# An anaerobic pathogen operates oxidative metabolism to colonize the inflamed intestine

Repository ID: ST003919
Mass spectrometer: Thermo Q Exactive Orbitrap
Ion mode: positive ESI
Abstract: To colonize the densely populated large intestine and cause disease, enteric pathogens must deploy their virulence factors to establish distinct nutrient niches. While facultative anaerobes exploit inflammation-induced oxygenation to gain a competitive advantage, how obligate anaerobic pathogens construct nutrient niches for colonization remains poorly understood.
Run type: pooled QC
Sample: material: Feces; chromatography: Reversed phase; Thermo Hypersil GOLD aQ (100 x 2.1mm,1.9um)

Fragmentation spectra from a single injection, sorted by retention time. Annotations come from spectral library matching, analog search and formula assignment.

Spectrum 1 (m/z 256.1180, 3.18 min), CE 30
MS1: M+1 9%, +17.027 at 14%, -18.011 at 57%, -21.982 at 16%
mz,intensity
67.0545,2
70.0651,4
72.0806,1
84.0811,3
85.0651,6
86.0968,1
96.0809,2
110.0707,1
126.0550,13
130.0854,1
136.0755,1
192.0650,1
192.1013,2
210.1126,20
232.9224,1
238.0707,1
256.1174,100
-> C12H18NO5+; most likely C12H17NO5 as [M+H]+. No structure assigned.
Annotated peaks: 67.0545 C5H7+ | 70.0651 C4H8N+ | 72.0806 C4H10N+ | 84.0811 C5H10N+ | 85.0651 C5H9O+ | 86.0968 C5H12N+ | 96.0809 C6H10N+ | 126.0550 C6H8NO2+ | 130.0854 C6H12NO2+ | 136.0755 C8H10NO+ | 192.0650 C10H10NO3+ (C2H8O2 lost) | 192.1013 C11H14NO2+ (CH2O2 + H2O lost) | 210.1126 C11H16NO3+ (CH2O2 lost) | 256.1174 C12H18NO5+ precursor

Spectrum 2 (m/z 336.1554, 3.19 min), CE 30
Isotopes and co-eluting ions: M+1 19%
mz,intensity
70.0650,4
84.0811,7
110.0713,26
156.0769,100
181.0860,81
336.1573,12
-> C16H22N3O5+; most likely C16H21N3O5 as [M+H]+. No structure assigned. Likely class: Carboxylic acids and derivatives.
Chance of each structure for C16H21N3O5 [M+H]+: 15% COc1cc(C(C)NC(Cc2cnc[nH]2)C(=O)O)cc(OC)c1O (in silico) | 85% none of these
Annotated peaks: 70.0650 C4H8N+ | 84.0811 C5H10N+ | 110.0713 C5H8N3+ | 156.0769 C6H10N3O2+ | 181.0860 C10H13O3+ | 336.1573 C16H22N3O5+ precursor

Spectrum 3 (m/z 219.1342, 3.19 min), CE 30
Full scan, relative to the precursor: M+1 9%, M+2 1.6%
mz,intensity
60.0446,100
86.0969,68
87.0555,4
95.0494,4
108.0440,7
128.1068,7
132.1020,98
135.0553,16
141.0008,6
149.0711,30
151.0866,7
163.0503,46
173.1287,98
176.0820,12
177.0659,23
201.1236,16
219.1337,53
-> Formula C9H18N2O4, ion [M+H]+. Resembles Serylleucine (CC(C)CC(NC(=O)C(N)CO)C(=O)O) but not peak for peak; possibly an isomer. Belongs to Carboxylic acids and derivatives.
Annotated peaks: 60.0446 C2H6NO+ | 86.0969 C5H12N+ | 87.0555 C3H7N2O+ | 128.1068 C7H14NO+ (C2H5NO3 lost) | 132.1020 C6H14NO2+ (C3H5NO2 lost) | 173.1287 C8H17N2O2+ (CH2O2 lost) | 201.1236 C9H17N2O3+ (H2O lost) | 219.1337 C9H19N2O4+ precursor

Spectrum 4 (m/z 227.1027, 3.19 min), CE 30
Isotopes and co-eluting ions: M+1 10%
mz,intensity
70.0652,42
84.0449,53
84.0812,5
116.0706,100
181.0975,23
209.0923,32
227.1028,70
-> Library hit: PyroGlu-Pro; C10H14N2O4; [M+H]+; O=C1CCC(C(=O)N2CCCC2C(=O)O)N1. Isomers are not excluded. Belongs to Organic acids and derivatives > Carboxylic acids and derivatives.
Annotated peaks: 70.0652 C4H8N+ pyrrolinium (proline/pyrrolidine immonium) | 84.0449 C4H6NO+ | 84.0812 C5H10N+ | 116.0706 C5H10NO2+ | 181.0975 C9H13N2O2+ (CH2O2 lost) | 209.0923 C10H13N2O3+ (H2O lost) | 227.1028 C10H15N2O4+ precursor

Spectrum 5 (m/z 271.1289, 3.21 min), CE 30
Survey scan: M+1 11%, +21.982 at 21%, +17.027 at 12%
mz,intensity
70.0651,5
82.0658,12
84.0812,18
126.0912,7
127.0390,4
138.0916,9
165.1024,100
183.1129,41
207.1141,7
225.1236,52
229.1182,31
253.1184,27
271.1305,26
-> C12H19N2O5+; most likely C12H18N2O5 as [M+H]+. No structure assigned. Likely class: Carboxylic acids and derivatives.
Annotated peaks: 70.0651 C4H8N+ | 82.0658 C5H8N+ | 84.0812 C5H10N+ | 126.0912 C7H12NO+ | 127.0390 C6H7O3+ | 138.0916 C8H12NO+ | 165.1024 C9H13N2O+ | 183.1129 C9H15N2O2+ (C3H4O3 lost) | 225.1236 C11H17N2O3+ (CH2O2 lost) | 229.1182 C10H17N2O4+ (C2H2O lost) | 253.1184 C12H17N2O4+ (H2O lost) | 271.1305 C12H19N2O5+ precursor

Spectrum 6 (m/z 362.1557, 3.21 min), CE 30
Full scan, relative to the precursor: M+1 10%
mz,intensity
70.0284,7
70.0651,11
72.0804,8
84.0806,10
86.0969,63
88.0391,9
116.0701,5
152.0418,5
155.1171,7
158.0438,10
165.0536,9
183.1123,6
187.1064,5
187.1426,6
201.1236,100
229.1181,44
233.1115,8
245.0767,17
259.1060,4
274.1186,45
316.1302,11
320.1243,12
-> C14H24N3O8+; most likely C14H23N3O8 as [M+H]+. No structure assigned.
Annotated peaks: 70.0284 C3H4NO+ | 70.0651 C4H8N+ | 72.0804 C4H10N+ | 84.0806 C5H10N+ | 86.0969 C5H12N+ | 88.0391 C3H6NO2+ | 116.0701 C5H10NO2+ | 155.1171 C8H15N2O+ | 183.1123 C9H15N2O2+ | 201.1236 C9H17N2O3+ | 229.1181 C10H17N2O4+ | 245.0767 C9H13N2O6+

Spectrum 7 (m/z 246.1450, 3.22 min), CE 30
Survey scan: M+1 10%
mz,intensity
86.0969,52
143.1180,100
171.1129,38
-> C10H20N3O4+; most likely C10H19N3O4 as [M+H]+. No structure assigned. Likely class: Carboxylic acids and derivatives.
Chance of each structure for C10H19N3O4 [M+H]+: 33% Gly-Leu-Gly, CC(C)CC(NC(=O)CN)C(=O)NCC(=O)O | 67% none of these
Annotated peaks: 86.0969 C5H12N+ | 143.1180 C7H15N2O+ | 171.1129 C8H15N2O2+ (C2H5NO2 lost)

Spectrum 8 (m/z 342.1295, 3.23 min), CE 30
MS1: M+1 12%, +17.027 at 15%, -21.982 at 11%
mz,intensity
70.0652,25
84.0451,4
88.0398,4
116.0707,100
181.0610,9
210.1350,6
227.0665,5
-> C14H20N3O7+; most likely C14H19N3O7 as [M+H]+. No structure assigned.
Chance of each structure: 21% O=C(O)CC(NC(=O)C1CCC(=O)N1)C(=O)N1CCCC1C(=O)O as [M+H]+ (in silico) | 3% Glu-Asp-Pro, NC(CCC(=O)O)C(=O)NC(CC(=O)O)C(=O)N1CCCC1C(=O)O as [M+H-H2O]+ | 76% none of these
Annotated peaks: 70.0652 C4H8N+ | 84.0451 C4H6NO+ | 88.0398 C3H6NO2+ | 116.0707 C5H10NO2+ | 181.0610 C8H9N2O3+ | 227.0665 C9H11N2O5+
